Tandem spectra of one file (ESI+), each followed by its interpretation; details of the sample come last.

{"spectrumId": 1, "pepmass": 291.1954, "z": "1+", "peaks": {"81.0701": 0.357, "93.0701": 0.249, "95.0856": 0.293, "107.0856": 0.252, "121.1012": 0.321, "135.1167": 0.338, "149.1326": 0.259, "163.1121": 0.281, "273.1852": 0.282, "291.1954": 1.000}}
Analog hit: FA 18:3;O2 | [M+H-H2O]+ | delta -2.0157 | -H2. Ion formula C18H27O3+. The scaffold is a hypothesis. RT 398 s.
Peak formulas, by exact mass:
81.0701: C6H9+
93.0701: C7H9+
95.0856: C7H11+
107.0856: C8H11+
121.1012: C9H13+
135.1167: C10H15+
163.1121: C11H15O+
273.1852: C18H25O2+
291.1954: C18H27O3+ (precursor)

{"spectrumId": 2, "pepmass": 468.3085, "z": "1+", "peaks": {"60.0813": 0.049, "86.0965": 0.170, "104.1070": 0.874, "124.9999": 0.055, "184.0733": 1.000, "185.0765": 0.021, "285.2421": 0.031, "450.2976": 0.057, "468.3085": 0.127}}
LPC 14:0, C22H46NO7P, [M+H]+; lysophosphatidylcholine by its class-specific fragments. RT 388 s.
Peak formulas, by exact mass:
60.0813: C3H10N+
86.0965: C5H12N+
104.1070: C5H14NO+
124.9999: C2H6O4P+
184.0733: C5H15NO4P+
450.2976: C22H45NO6P+
468.3085: C22H47NO7P+ (precursor)

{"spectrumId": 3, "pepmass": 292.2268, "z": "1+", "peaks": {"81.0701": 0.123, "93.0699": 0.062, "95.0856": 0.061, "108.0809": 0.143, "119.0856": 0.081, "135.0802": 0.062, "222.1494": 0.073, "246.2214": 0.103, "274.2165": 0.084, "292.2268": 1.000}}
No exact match. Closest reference: FA 18:3;O2 ([M+H-H2O]+ 293.2111), shifted by -0.9840 (+HN -O). That gives C18H30NO2+. The link is tentative. RT 401 s.
Peak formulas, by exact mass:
81.0701: C6H9+
93.0699: C7H9+
95.0856: C7H11+
108.0809: C7H10N+
119.0856: C9H11+
135.0802: C9H11O+
222.1494: C13H20NO2+
274.2165: C18H28NO+
292.2268: C18H30NO2+ (precursor)

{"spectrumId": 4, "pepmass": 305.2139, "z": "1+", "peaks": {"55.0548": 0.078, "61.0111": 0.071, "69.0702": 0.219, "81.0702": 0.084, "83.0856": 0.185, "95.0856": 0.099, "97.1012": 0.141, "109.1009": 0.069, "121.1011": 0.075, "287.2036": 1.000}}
Likely formula C16H32O3S ([M+H]+, ion C16H33O3S+). Estimated probability 0.96. RT 389 s.
Peak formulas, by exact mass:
55.0548: C4H7+
61.0111: C2H5S+
69.0702: C5H9+
81.0702: C6H9+
83.0856: C6H11+
95.0856: C7H11+
97.1012: C7H13+
109.1009: C8H13+
121.1011: C9H13+
287.2036: C16H31O2S+

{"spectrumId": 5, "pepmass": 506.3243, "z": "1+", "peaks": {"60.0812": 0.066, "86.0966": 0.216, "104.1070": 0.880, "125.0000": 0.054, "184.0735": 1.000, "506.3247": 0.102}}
Level 3: LPC 17:2 | C25H48NO7P | [M+H]+. RT 396 s.
Peak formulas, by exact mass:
60.0812: C3H10N+
86.0966: C5H12N+
104.1070: C5H14NO+
125.0000: C2H6O4P+
184.0735: C5H15NO4P+
506.3247: C25H49NO7P+ (precursor)

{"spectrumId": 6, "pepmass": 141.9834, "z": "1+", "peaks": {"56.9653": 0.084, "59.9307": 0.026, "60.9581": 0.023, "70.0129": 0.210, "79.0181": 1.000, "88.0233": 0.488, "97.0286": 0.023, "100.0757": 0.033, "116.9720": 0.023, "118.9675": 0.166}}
Unknown. RT 402 s.

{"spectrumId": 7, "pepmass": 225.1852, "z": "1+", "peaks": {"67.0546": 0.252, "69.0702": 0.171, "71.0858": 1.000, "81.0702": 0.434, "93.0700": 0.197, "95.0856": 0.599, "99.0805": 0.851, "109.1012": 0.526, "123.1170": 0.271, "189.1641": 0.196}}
Ion formula C14H25O2+; adduct and structure open. Estimated probability 0.99. RT 400 s.
Peak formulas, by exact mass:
67.0546: C5H7+
69.0702: C5H9+
71.0858: C5H11+
81.0702: C6H9+
93.0700: C7H9+
95.0856: C7H11+
99.0805: C6H11O+
109.1012: C8H13+
123.1170: C9H15+
189.1641: C14H21+

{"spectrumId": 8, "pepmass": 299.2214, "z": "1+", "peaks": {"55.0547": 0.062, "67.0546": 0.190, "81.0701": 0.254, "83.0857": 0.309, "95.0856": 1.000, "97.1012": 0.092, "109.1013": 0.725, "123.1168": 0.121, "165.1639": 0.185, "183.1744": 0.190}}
Ion formula C17H31O4+; adduct and structure open. Estimated probability 0.99. RT 403 s.
Peak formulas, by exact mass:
55.0547: C4H7+
67.0546: C5H7+
81.0701: C6H9+
83.0857: C6H11+
95.0856: C7H11+
97.1012: C7H13+
109.1013: C8H13+
123.1168: C9H15+
165.1639: C12H21+
183.1744: C12H23O+

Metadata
Sample origin: Escherichia coli
Mass spectrometer: Q Exactive
Preparation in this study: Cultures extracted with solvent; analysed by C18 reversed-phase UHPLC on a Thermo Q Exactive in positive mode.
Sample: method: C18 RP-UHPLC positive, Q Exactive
Study: cheese cultures - Jan 2018
